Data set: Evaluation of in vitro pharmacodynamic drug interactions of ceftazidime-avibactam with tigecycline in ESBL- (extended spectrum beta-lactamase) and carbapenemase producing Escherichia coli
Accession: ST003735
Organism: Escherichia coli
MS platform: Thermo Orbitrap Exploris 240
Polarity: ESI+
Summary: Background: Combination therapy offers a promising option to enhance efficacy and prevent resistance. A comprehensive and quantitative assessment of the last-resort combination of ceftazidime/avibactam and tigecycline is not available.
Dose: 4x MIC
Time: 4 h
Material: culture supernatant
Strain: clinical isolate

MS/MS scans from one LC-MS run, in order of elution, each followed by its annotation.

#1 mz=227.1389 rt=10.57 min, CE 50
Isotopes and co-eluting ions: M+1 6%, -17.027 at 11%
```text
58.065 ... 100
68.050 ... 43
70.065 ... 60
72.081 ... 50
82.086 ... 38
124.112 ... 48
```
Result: Likely formula C11H18N2O3 ([M+H]+, ion C11H19N2O3+).
Peak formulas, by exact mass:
m/z 58.065 C3H8N+
m/z 68.050 C4H6N+
m/z 70.065 C4H8N+
m/z 72.081 C4H10N+
m/z 124.112 C8H14N+

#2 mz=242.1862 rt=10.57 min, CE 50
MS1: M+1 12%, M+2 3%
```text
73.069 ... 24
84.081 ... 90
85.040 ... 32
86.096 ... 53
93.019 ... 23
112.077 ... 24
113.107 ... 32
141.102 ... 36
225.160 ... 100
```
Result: Likely formula C12H23N3O2 ([M+H]+, ion C12H24N3O2+).
Structure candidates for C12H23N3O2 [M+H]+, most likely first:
3-(4-aminobutyl)-6-(2-methylpropyl)piperazine-2,5-dione, CC(C)CC1NC(=O)C(CCCCN)NC1=O, p=34%
3-(4-aminobutyl)-6-[(2S)-butan-2-yl]piperazine-2,5-dione, CCC(C)C1NC(=O)C(CCCCN)NC1=O (in silico), p=12%
something else, p=54%
Peak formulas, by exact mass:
m/z 84.081 C5H10N+
m/z 85.040 C3H5N2O+
m/z 86.096 C5H12N+
m/z 112.077 C6H10NO+
m/z 113.107 C6H13N2+
m/z 141.102 C7H13N2O+
m/z 225.160 C12H21N2O2+

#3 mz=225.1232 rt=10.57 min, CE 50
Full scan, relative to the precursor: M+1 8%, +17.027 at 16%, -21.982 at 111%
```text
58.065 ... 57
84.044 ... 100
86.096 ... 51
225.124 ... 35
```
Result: Ion formula C11H17N2O3+; adduct and structure open.
Peak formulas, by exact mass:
m/z 58.065 C3H8N+
m/z 84.044 C4H6NO+
m/z 86.096 C5H12N+
m/z 225.124 C11H17N2O3+ (precursor)
